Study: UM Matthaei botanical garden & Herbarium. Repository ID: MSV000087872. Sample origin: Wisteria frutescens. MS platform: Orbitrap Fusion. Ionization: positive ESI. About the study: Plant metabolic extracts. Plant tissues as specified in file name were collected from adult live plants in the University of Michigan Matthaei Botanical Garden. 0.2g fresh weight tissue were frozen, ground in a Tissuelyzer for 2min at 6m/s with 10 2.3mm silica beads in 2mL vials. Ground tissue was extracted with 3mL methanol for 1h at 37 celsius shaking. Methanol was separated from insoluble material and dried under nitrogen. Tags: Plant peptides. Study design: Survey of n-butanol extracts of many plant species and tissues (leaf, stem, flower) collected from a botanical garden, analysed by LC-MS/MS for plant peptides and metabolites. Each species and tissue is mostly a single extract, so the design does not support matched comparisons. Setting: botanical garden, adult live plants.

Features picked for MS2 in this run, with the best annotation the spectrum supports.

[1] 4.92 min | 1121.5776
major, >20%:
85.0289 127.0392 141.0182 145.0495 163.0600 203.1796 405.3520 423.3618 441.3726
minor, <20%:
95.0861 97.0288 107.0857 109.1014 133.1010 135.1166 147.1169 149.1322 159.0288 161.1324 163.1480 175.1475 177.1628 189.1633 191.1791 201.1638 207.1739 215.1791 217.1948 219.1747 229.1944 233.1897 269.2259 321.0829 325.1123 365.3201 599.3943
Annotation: Ion C54H89O24+, likely [M+H]+ of C54H88O24; structure open. Class: Prenol lipids. Confidence 0.87.
Peaks:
  85.0289 C4H5O2+
  95.0861 C7H11+
  97.0288 C5H5O2+
  107.0857 C8H11+
  109.1014 C8H13+
  127.0392 C6H7O3+
  133.1010 C10H13+
  135.1166 C10H15+
  141.0182 C6H5O4+
  145.0495 C6H9O4+
  147.1169 C11H15+
  149.1322 C11H17+
  159.0288 C6H7O5+
  161.1324 C12H17+
  163.0600 C6H11O5+
  163.1480 C12H19+
  175.1475 C13H19+
  177.1628 C13H21+
  189.1633 C14H21+
  191.1791 C14H23+
  201.1638 C15H21+
  203.1796 C15H23+
  207.1739 C14H23O+
  215.1791 C16H23+
  217.1948 C16H25+
  219.1747 C15H23O+
  229.1944 C17H25+
  233.1897 C16H25O+
  269.2259 C20H29+
  321.0829 C12H17O10+
  325.1123 C12H21O10+
  365.3201 C27H41+
  405.3520 C30H45+
  423.3618 C30H47O+
  441.3726 C30H49O2+

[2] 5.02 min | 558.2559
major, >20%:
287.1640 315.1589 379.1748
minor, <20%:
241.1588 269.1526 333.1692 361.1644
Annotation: Ion C26H40NO12+, likely [M+NH4]+ of C26H36O12; structure open. Class: Prenol lipids. Confidence 0.99.
Peaks:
  269.1526 C18H21O2+
  287.1640 C18H23O3+
  315.1589 C19H23O4+
  333.1692 C19H25O5+
  361.1644 C20H25O6+
  379.1748 C20H27O7+

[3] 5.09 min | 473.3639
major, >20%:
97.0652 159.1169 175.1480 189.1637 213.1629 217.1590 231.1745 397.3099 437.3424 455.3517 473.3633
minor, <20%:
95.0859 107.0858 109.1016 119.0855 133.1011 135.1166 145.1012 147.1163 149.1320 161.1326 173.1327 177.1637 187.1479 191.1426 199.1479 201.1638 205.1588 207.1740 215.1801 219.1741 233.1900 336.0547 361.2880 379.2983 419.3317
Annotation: The ion is C30H49O4+. Confidence 1.00.
Peaks:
  95.0859 C7H11+
  97.0652 C6H9O+
  107.0858 C8H11+
  109.1016 C8H13+
  119.0855 C9H11+
  133.1011 C10H13+
  135.1166 C10H15+
  145.1012 C11H13+
  147.1163 C11H15+
  149.1320 C11H17+
  159.1169 C12H15+
  161.1326 C12H17+
  173.1327 C13H17+
  175.1480 C13H19+
  177.1637 C13H21+
  187.1479 C14H19+
  189.1637 C14H21+
  191.1426 C13H19O+
  199.1479 C15H19+
  201.1638 C15H21+
  205.1588 C14H21O+
  207.1740 C14H23O+
  213.1629 C16H21+
  215.1801 C16H23+
  217.1590 C15H21O+
  219.1741 C15H23O+
  231.1745 C16H23O+
  233.1900 C16H25O+
  361.2880 C27H37+
  379.2983 C27H39O+
  397.3099 C27H41O2+
  419.3317 C30H43O+
  437.3424 C30H45O2+
  455.3517 C30H47O3+
  473.3633 C30H49O4+ (precursor)

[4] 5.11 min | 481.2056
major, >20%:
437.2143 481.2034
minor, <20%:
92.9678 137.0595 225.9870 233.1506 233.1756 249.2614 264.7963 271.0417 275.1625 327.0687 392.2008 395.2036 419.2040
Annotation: Ion C22H34NaO10+, likely [M+Na]+ of C22H34O10; structure open. Confidence 0.95.
Candidates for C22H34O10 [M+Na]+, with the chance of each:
  CC1=CC(=O)CC(C)(C)C1CCC(C)OC1OC(COC(=O)CC(=O)O)C(O)C(O)C1O (35%)
  not listed (65%)
Peaks:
  137.0595 C8H9O2+
  233.1506 C13H22NaO2+
  271.0417 C9H12NaO8+
  327.0687 C12H16NaO9+
  395.2036 C19H32NaO7+
  419.2040 C21H32NaO7+
  437.2143 C21H34NaO8+
  481.2034 C22H34NaO10+ (precursor)

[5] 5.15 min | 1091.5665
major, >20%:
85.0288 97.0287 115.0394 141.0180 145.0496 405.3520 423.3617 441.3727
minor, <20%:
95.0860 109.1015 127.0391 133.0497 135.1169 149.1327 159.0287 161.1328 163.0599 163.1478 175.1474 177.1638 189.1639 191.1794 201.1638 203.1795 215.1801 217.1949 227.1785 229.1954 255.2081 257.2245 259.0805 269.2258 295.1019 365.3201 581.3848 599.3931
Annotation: CC1(C)CC2C3=CCC4C5(C)CCC(OC6OC(C(=O)O)C(O)C(O)C6OC6OC(CO)C(O)C(O)C6OC6OC(CO)C(O)C(O)C6O)C(C)(CO)C5CCC4(C)C3(C)CCC2(C)CC1OC1OCC(O)C(O)C1O or a close isomer (C53H86O23, [M+H]+). Confidence 0.92.
Peaks:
  85.0288 C4H5O2+
  95.0860 C7H11+
  97.0287 C5H5O2+
  109.1015 C8H13+
  115.0394 C5H7O3+
  127.0391 C6H7O3+
  133.0497 C5H9O4+
  135.1169 C10H15+
  141.0180 C6H5O4+
  145.0496 C6H9O4+
  149.1327 C11H17+
  159.0287 C6H7O5+
  161.1328 C12H17+
  163.0599 C6H11O5+
  163.1478 C12H19+
  175.1474 C13H19+
  177.1638 C13H21+
  189.1639 C14H21+
  191.1794 C14H23+
  201.1638 C15H21+
  203.1795 C15H23+
  215.1801 C16H23+
  217.1949 C16H25+
  227.1785 C17H23+
  229.1954 C17H25+
  259.0805 C11H15O7+
  269.2258 C20H29+
  295.1019 C11H19O9+
  365.3201 C27H41+
  405.3520 C30H45+
  423.3617 C30H47O+
  441.3727 C30H49O2+

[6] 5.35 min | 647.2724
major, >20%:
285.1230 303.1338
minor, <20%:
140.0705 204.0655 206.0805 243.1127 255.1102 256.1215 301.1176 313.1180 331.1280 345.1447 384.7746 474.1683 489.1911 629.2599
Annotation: No annotation.

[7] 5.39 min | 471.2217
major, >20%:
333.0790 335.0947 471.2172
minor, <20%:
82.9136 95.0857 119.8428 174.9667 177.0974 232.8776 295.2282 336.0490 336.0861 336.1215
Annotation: Ion C21H36NaO10+, likely [M+Na]+ of C21H36O10; structure open. Confidence 0.97.
Candidates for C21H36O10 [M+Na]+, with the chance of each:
  CC(C)=CCCC(C)=CCOC1OC(COC2OC(CO)C(O)C2O)C(O)C(O)C1O (9%)
  Linalyl beta-vicianoside, C=CC(C)(CCC=C(C)C)OC1OC(COC2OCC(O)C(O)C2O)C(O)C(O)C1O (6%)
  C=CC(C)(CCC=C(C)C)OC1OC(COC2OC(CO)C(O)C2O)C(O)C(O)C1O (5%)
  C=CC(C)(CCC=C(C)C)OC1OC(COC2OCC(O)(CO)C2O)C(O)C(O)C1O (4%)
  not listed (76%)
Peaks:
  95.0857 C7H11+
  295.2282 C18H31O3+
  333.0790 C11H18NaO10+
  335.0947 C11H20NaO10+
  471.2172 C21H36NaO10+ (precursor)

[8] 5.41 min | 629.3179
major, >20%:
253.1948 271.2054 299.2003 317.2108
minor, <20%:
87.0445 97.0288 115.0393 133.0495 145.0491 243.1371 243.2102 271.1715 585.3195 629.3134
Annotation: The ion is C31H49O13+. Class: Prenol lipids. Confidence 0.96.
Peaks:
  97.0288 C5H5O2+
  115.0393 C5H7O3+
  133.0495 C5H9O4+
  253.1948 C19H25+
  271.2054 C19H27O+
  299.2003 C20H27O2+
  317.2108 C20H29O3+
  629.3134 C31H49O13+ (precursor)

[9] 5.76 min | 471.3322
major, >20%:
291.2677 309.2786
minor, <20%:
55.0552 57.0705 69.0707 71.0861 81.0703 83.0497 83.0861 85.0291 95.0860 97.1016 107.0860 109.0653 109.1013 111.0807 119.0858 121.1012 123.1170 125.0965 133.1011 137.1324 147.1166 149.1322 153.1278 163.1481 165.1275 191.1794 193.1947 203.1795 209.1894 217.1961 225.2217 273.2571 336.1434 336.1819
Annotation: Ion C26H47O7+, likely [M+H]+ of C26H46O7; structure open. Confidence 0.90.
Peaks:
  57.0705 C4H9+
  81.0703 C6H9+
  83.0497 C5H7O+
  83.0861 C6H11+
  85.0291 C4H5O2+
  95.0860 C7H11+
  97.1016 C7H13+
  107.0860 C8H11+
  109.0653 C7H9O+
  109.1013 C8H13+
  111.0807 C7H11O+
  121.1012 C9H13+
  123.1170 C9H15+
  137.1324 C10H17+
  163.1481 C12H19+
  165.1275 C11H17O+
  191.1794 C14H23+
  193.1947 C14H25+
  209.1894 C14H25O+
  273.2571 C20H33+
  291.2677 C20H35O+
  309.2786 C20H37O2+

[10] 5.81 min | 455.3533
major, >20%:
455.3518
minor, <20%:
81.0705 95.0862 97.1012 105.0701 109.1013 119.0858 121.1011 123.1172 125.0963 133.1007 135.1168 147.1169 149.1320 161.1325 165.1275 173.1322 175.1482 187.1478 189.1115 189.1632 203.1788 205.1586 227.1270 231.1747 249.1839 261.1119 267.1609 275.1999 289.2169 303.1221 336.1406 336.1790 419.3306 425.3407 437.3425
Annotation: The ion is C30H47O3+. Confidence 0.97.
Peaks:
  81.0705 C6H9+
  95.0862 C7H11+
  97.1012 C7H13+
  105.0701 C8H9+
  109.1013 C8H13+
  119.0858 C9H11+
  121.1011 C9H13+
  123.1172 C9H15+
  125.0963 C8H13O+
  133.1007 C10H13+
  135.1168 C10H15+
  147.1169 C11H15+
  149.1320 C11H17+
  161.1325 C12H17+
  165.1275 C11H17O+
  173.1322 C13H17+
  175.1482 C13H19+
  187.1478 C14H19+
  189.1632 C14H21+
  203.1788 C15H23+
  205.1586 C14H21O+
  231.1747 C16H23O+
  249.1839 C16H25O2+
  275.1999 C18H27O2+
  289.2169 C19H29O2+
  419.3306 C30H43O+
  425.3407 C29H45O2+
  437.3425 C30H45O2+
  455.3518 C30H47O3+ (precursor)

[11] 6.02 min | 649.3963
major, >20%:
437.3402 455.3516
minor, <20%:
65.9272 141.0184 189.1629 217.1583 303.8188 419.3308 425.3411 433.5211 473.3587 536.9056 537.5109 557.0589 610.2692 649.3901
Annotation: Ion C36H57O10+, likely [M+H]+ of C36H56O10; structure open. Confidence 0.94.
Peaks:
  141.0184 C6H5O4+
  189.1629 C14H21+
  425.3411 C29H45O2+
  437.3402 C30H45O2+
  455.3516 C30H47O3+
  649.3901 C36H57O10+ (precursor)

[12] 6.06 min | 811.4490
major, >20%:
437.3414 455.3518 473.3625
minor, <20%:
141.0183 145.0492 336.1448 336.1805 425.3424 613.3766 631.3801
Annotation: Ion C42H67O15+, likely [M+H]+ of C42H66O15; structure open. Confidence 0.92.
Candidates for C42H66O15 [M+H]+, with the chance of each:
  Azukisaponin III, CC1(C(=O)O)CCC2(C)CCC3(C)C(=CCC4C5(C)CCC(OC6OC(C(=O)O)C(O)C(O)C6OC6OC(CO)C(O)C(O)C6O)C(C)(CO)C5CCC43C)C2C1 (10%)
  not listed (90%)
Peaks:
  141.0183 C6H5O4+
  425.3424 C29H45O2+
  437.3414 C30H45O2+
  455.3518 C30H47O3+
  473.3625 C30H49O4+

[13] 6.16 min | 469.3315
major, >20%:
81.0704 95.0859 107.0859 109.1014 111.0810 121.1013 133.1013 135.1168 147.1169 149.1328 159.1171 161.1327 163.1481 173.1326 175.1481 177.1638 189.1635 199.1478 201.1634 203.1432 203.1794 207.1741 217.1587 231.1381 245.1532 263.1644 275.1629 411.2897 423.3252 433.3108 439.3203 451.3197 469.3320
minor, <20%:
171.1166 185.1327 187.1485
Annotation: The ion is C30H45O4+. Class: Prenol lipids. Confidence 1.00.
Peaks:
  81.0704 C6H9+
  95.0859 C7H11+
  107.0859 C8H11+
  109.1014 C8H13+
  111.0810 C7H11O+
  121.1013 C9H13+
  133.1013 C10H13+
  135.1168 C10H15+
  147.1169 C11H15+
  149.1328 C11H17+
  159.1171 C12H15+
  161.1327 C12H17+
  163.1481 C12H19+
  171.1166 C13H15+
  173.1326 C13H17+
  175.1481 C13H19+
  177.1638 C13H21+
  185.1327 C14H17+
  187.1485 C14H19+
  189.1635 C14H21+
  199.1478 C15H19+
  201.1634 C15H21+
  203.1432 C14H19O+
  203.1794 C15H23+
  207.1741 C14H23O+
  217.1587 C15H21O+
  231.1381 C15H19O2+
  245.1532 C16H21O2+
  263.1644 C16H23O3+
  275.1629 C17H23O3+
  411.2897 C27H39O3+
  423.3252 C29H43O2+
  433.3108 C30H41O2+
  439.3203 C29H43O3+
  451.3197 C30H43O3+
  469.3320 C30H45O4+ (precursor)

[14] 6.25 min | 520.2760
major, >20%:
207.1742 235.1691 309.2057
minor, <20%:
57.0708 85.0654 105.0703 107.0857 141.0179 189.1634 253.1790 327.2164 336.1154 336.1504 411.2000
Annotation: Ion C24H42NO11+, likely [M+NH4]+ of C24H38O11; structure open. Confidence 0.98.
Peaks:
  85.0654 C5H9O+
  107.0857 C8H11+
  189.1634 C14H21+
  207.1742 C14H23O+
  235.1691 C15H23O2+
  253.1790 C15H25O3+
  309.2057 C18H29O4+
  327.2164 C18H31O5+

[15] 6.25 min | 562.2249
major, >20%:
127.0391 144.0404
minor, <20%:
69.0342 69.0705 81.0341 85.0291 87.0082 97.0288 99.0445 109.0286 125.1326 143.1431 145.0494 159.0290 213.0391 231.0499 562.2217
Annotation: The ion is C26H37NNaO11+. This ion alone may not settle the call. Confidence 0.96.
Peaks:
  109.0286 C6H5O2+
  125.1326 C9H17+
  127.0391 C6H7O3+
  145.0494 C6H9O4+
  159.0290 C6H7O5+
  213.0391 C9H9O6+
  231.0499 C9H11O7+
  562.2217 C26H37NNaO11+ (precursor)

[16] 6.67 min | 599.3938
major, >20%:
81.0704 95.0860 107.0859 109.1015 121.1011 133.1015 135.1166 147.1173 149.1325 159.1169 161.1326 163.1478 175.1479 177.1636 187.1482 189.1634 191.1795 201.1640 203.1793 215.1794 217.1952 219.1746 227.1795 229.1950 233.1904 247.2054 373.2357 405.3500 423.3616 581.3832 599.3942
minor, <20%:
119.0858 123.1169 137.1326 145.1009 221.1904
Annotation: The ion is C36H55O7+. Confidence 1.00.
Peaks:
  81.0704 C6H9+
  95.0860 C7H11+
  107.0859 C8H11+
  109.1015 C8H13+
  119.0858 C9H11+
  121.1011 C9H13+
  123.1169 C9H15+
  133.1015 C10H13+
  135.1166 C10H15+
  137.1326 C10H17+
  145.1009 C11H13+
  147.1173 C11H15+
  149.1325 C11H17+
  159.1169 C12H15+
  161.1326 C12H17+
  163.1478 C12H19+
  175.1479 C13H19+
  177.1636 C13H21+
  187.1482 C14H19+
  189.1634 C14H21+
  191.1795 C14H23+
  201.1640 C15H21+
  203.1793 C15H23+
  215.1794 C16H23+
  217.1952 C16H25+
  219.1746 C15H23O+
  221.1904 C15H25O+
  227.1795 C17H23+
  229.1950 C17H25+
  233.1904 C16H25O+
  247.2054 C17H27O+
  373.2357 C23H33O4+
  405.3500 C30H45+
  423.3616 C30H47O+
  581.3832 C36H53O6+
  599.3942 C36H55O7+ (precursor)

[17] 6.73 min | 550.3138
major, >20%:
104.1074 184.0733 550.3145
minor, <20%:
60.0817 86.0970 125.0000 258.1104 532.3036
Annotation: The ion is C26H49NO9P+. Class: Glycerophospholipids. Confidence 0.93.
Peaks:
  86.0970 C5H12N+
  104.1074 C5H14NO+
  184.0733 C5H15NO4P+
  532.3036 C26H47NO8P+
  550.3145 C26H49NO9P+ (precursor)

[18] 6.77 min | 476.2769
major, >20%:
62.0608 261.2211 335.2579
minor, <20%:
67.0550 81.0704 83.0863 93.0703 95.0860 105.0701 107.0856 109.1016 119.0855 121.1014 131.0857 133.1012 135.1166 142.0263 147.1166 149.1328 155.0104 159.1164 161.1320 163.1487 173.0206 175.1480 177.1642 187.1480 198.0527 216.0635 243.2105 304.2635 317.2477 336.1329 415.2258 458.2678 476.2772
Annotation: Lipid: LPE 18:3 (C23H42NO7P, [M+H]+).
Peaks:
  62.0608 C2H8NO+
  81.0704 C6H9+
  95.0860 C7H11+
  105.0701 C8H9+
  119.0855 C9H11+
  121.1014 C9H13+
  133.1012 C10H13+
  147.1166 C11H15+
  155.0104 C3H8O5P+
  161.1320 C12H17+
  173.0206 C3H10O6P+
  216.0635 C5H15NO6P+
  243.2105 C18H27+
  261.2211 C18H29O+
  304.2635 C20H34NO+
  317.2477 C21H33O2+
  335.2579 C21H35O3+
  415.2258 C21H36O6P+
  458.2678 C23H41NO6P+
  476.2772 C23H43NO7P+ (precursor)
